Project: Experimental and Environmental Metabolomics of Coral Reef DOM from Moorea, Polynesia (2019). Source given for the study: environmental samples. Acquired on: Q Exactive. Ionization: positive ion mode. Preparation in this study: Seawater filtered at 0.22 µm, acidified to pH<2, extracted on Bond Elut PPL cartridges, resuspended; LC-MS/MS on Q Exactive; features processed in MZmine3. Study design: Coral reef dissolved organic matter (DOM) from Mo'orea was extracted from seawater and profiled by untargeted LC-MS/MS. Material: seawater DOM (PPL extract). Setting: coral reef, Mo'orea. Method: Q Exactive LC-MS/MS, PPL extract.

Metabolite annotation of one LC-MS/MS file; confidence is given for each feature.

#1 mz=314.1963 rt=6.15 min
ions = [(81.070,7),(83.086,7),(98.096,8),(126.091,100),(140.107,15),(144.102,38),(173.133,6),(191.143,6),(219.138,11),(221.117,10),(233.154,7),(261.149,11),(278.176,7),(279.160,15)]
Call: The ion is C16H28NO5+. Confidence 0.97.
Fragment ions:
- 81.070 C6H9+
- 83.086 C6H11+
- 98.096 C6H12N+
- 126.091 C7H12NO+
- 140.107 C8H14NO+
- 144.102 C7H14NO2+
- 173.133 C13H17+
- 191.143 C13H19O+
- 219.138 C14H19O2+
- 221.117 C13H17O3+
- 233.154 C15H21O2+
- 261.149 C16H21O3+
- 278.176 C16H24NO3+
- 279.160 C16H23O4+

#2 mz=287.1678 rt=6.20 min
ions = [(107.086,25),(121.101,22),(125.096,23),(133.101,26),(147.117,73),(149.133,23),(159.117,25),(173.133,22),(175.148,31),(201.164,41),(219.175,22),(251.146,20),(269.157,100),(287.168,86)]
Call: The ion is C15H27O3S+. Confidence 0.91.
Fragment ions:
- 107.086 C8H11+
- 121.101 C9H13+
- 125.096 C8H13O+
- 133.101 C10H13+
- 147.117 C11H15+
- 149.133 C11H17+
- 159.117 C12H15+
- 173.133 C13H17+
- 175.148 C13H19+
- 201.164 C15H21+
- 219.175 C15H23O+
- 251.146 C15H23OS+
- 269.157 C15H25O2S+
- 287.168 precursor

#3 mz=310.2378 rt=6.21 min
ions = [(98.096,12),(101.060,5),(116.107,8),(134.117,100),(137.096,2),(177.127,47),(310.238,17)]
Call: C18H32NO3+; most likely C18H31NO3 as [M+H]+. No structure assigned. Likely class: Benzene and substituted derivatives. Confidence 0.95.
Fragment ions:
- 98.096 C6H12N+
- 101.060 C5H9O2+
- 116.107 C6H14NO+
- 134.117 C6H16NO2+
- 177.127 C12H17O+
- 310.238 precursor

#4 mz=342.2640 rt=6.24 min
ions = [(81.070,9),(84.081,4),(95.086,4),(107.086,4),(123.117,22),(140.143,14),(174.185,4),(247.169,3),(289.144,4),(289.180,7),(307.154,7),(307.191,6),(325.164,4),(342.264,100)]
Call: The ion is C19H36NO4+. Confidence 0.96.
Fragment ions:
- 81.070 C6H9+
- 84.081 C5H10N+
- 95.086 C7H11+
- 107.086 C8H11+
- 123.117 C9H15+
- 140.143 C9H18N+
- 174.185 C10H24NO+
- 247.169 C16H23O2+
- 342.264 precursor

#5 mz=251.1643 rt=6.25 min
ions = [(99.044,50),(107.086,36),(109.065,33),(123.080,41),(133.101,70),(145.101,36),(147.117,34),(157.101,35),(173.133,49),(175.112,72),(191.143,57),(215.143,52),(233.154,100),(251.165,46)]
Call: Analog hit: 5-hydroxyculmorin | CC1(C)C(O)CCC2(C)C3C(O)CC2(C)C(O)C31 | [M+H-H2O]+ | delta +13.9793 | +O -H2. Ion formula C15H23O3+. The formula is firmer than the structure.
Fragment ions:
- 99.044 C5H7O2+
- 107.086 C8H11+
- 109.065 C7H9O+
- 123.080 C8H11O+
- 133.101 C10H13+
- 145.101 C11H13+
- 147.117 C11H15+
- 173.133 C13H17+
- 175.112 C12H15O+
- 191.143 C13H19O+
- 215.143 C15H19O+
- 233.154 C15H21O2+
- 251.165 precursor

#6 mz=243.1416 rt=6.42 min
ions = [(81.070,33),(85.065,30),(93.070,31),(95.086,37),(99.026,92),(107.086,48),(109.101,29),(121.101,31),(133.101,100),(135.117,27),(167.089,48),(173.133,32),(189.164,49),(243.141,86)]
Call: The ion is C13H23O2S+. Confidence 0.94.
Fragment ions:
- 81.070 C6H9+
- 85.065 C5H9O+
- 93.070 C7H9+
- 95.086 C7H11+
- 99.026 C5H7S+
- 107.086 C8H11+
- 109.101 C8H13+
- 121.101 C9H13+
- 133.101 C10H13+
- 135.117 C10H15+
- 167.089 C10H15S+
- 173.133 C13H17+
- 243.141 precursor

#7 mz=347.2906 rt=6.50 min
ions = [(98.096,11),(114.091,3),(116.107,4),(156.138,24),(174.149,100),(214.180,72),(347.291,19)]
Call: The ion is C18H39N2O4+. Confidence 0.92.
Fragment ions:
- 98.096 C6H12N+
- 156.138 C9H18NO+
- 174.149 C9H20NO2+
- 214.180 C12H24NO2+
- 347.291 precursor

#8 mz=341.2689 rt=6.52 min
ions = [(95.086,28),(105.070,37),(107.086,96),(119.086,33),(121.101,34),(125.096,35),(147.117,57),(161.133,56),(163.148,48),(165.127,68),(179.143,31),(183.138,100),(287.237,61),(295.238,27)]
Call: C20H37O4+; most likely C20H36O4 as [M+H]+. No structure assigned. Confidence 0.92.
Fragment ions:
- 95.086 C7H11+
- 105.070 C8H9+
- 107.086 C8H11+
- 119.086 C9H11+
- 121.101 C9H13+
- 125.096 C8H13O+
- 147.117 C11H15+
- 161.133 C12H17+
- 163.148 C12H19+
- 165.127 C11H17O+
- 179.143 C12H19O+
- 183.138 C11H19O2+
- 287.237 C20H31O+

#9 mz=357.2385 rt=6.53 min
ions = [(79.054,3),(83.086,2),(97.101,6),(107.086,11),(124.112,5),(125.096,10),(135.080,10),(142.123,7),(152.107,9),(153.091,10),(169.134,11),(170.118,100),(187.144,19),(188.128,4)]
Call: C18H33N2O5+; most likely C18H32N2O5 as [M+H]+. No structure assigned. Confidence 0.94.
Fragment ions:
- 97.101 C7H13+
- 107.086 C8H11+
- 124.112 C8H14N+
- 125.096 C8H13O+
- 135.080 C9H11O+
- 142.123 C8H16NO+
- 152.107 C9H14NO+
- 153.091 C9H13O2+
- 169.134 C9H17N2O+
- 170.118 C9H16NO2+
- 187.144 C9H19N2O2+
- 188.128 C9H18NO3+
Chance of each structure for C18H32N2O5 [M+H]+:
- NC(=O)CCCCCCCC(=O)NC(=O)CCCCCCCC(=O)O (in silico): 19%
- other: 81%

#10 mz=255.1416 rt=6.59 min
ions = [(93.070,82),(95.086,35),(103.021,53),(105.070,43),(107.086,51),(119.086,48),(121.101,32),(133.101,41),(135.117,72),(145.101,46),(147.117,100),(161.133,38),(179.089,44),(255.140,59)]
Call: The ion is C14H23O2S+. Confidence 0.99.
Fragment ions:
- 93.070 C7H9+
- 95.086 C7H11+
- 103.021 C4H7OS+
- 105.070 C8H9+
- 107.086 C8H11+
- 119.086 C9H11+
- 121.101 C9H13+
- 133.101 C10H13+
- 135.117 C10H15+
- 145.101 C11H13+
- 147.117 C11H15+
- 161.133 C12H17+
- 179.089 C11H15S+
- 255.140 precursor

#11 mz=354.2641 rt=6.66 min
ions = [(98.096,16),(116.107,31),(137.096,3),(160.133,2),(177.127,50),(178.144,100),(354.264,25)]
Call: The ion is C20H36NO4+. Likely class: Benzene and substituted derivatives. Confidence 0.97.
Fragment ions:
- 98.096 C6H12N+
- 116.107 C6H14NO+
- 177.127 C12H17O+
- 178.144 C8H20NO3+
- 354.264 precursor

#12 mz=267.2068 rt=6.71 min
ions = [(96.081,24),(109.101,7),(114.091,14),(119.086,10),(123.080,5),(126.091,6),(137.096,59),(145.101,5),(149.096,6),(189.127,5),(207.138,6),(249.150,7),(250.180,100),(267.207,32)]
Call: The ion is C15H27N2O2+. Confidence 0.97.
Fragment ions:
- 96.081 C6H10N+
- 109.101 C8H13+
- 114.091 C6H12NO+
- 119.086 C9H11+
- 123.080 C8H11O+
- 126.091 C7H12NO+
- 137.096 C9H13O+
- 145.101 C11H13+
- 149.096 C10H13O+
- 189.127 C13H17O+
- 207.138 C13H19O2+
- 250.180 C15H24NO2+
- 267.207 precursor

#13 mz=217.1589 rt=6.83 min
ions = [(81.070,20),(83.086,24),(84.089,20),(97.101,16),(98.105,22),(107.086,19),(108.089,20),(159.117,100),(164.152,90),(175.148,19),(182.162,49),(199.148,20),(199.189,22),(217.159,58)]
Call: The ion is C15H21O+. Confidence 1.00.
Fragment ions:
- 81.070 C6H9+
- 83.086 C6H11+
- 97.101 C7H13+
- 107.086 C8H11+
- 159.117 C12H15+
- 175.148 C13H19+
- 199.148 C15H19+
- 217.159 precursor

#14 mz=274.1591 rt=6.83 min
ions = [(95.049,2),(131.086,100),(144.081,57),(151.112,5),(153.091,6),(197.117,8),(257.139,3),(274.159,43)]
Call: C20H20N+; most likely C20H19N as [M+H]+. No structure assigned. Confidence 0.94.
Fragment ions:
- 131.086 C10H11+
- 144.081 C10H10N+
- 274.159 precursor

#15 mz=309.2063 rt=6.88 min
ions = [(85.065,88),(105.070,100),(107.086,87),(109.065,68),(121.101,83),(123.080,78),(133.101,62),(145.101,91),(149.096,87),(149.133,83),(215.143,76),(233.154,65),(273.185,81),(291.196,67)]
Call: The ion is C18H29O4+. Confidence 1.00.
Fragment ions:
- 85.065 C5H9O+
- 105.070 C8H9+
- 107.086 C8H11+
- 109.065 C7H9O+
- 121.101 C9H13+
- 123.080 C8H11O+
- 133.101 C10H13+
- 145.101 C11H13+
- 149.096 C10H13O+
- 149.133 C11H17+
- 215.143 C15H19O+
- 233.154 C15H21O2+
- 273.185 C18H25O2+
- 291.196 C18H27O3+

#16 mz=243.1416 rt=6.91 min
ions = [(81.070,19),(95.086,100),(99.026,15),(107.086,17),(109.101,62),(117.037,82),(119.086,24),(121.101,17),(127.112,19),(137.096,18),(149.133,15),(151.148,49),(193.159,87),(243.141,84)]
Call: Tentative composition C13H23O2S+. Confidence 0.84.
Fragment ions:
- 81.070 C6H9+
- 95.086 C7H11+
- 99.026 C5H7S+
- 107.086 C8H11+
- 109.101 C8H13+
- 117.037 C5H9OS+
- 119.086 C9H11+
- 121.101 C9H13+
- 127.112 C8H15O+
- 137.096 C9H13O+
- 149.133 C11H17+
- 151.148 C11H19+
- 193.159 C13H21O+
- 243.141 precursor

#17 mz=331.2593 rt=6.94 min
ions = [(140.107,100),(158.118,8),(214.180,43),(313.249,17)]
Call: C17H35N2O4+; most likely C17H34N2O4 as [M+H]+. No structure assigned. Confidence 0.92.
Fragment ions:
- 140.107 C8H14NO+
- 158.118 C8H16NO2+
- 214.180 C12H24NO2+
- 313.249 C17H33N2O3+

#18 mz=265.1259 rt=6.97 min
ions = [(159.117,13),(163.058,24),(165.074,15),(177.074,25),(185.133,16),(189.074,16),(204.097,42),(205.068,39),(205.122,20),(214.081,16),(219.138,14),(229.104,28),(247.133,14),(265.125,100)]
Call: Level 4: C15H21O2S+.
Fragment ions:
- 159.117 C12H15+
- 163.058 C10H11S+
- 165.074 C10H13S+
- 177.074 C11H13S+
- 185.133 C14H17+
- 189.074 C12H13S+
- 204.097 C13H16S+•
- 205.068 C12H13OS+
- 205.122 C13H17O2+
- 214.081 C14H14S+•
- 219.138 C14H19O2+
- 229.104 C15H17S+
- 265.125 precursor

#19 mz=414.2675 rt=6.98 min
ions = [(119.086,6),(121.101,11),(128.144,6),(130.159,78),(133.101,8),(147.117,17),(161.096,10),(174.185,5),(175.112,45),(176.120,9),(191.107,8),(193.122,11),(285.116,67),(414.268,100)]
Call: C22H40NO4S+; most likely C22H39NO4S as [M+H]+. No structure assigned. Confidence 0.87.
Fragment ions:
- 119.086 C9H11+
- 121.101 C9H13+
- 128.144 C8H18N+
- 130.159 C8H20N+
- 133.101 C10H13+
- 147.117 C11H15+
- 161.096 C11H13O+
- 174.185 C10H24NO+
- 175.112 C12H15O+
- 176.120 C12H16O+•
- 191.107 C12H15O2+
- 193.122 C12H17O2+
- 285.116 C14H21O4S+
- 414.268 precursor

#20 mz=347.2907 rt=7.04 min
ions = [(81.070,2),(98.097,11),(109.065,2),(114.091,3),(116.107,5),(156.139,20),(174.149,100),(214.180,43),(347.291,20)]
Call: The ion is C18H39N2O4+. Confidence 0.92.
Fragment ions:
- 98.097 C6H12N+
- 116.107 C6H14NO+
- 156.139 C9H18NO+
- 174.149 C9H20NO2+
- 214.180 C12H24NO2+
- 347.291 precursor
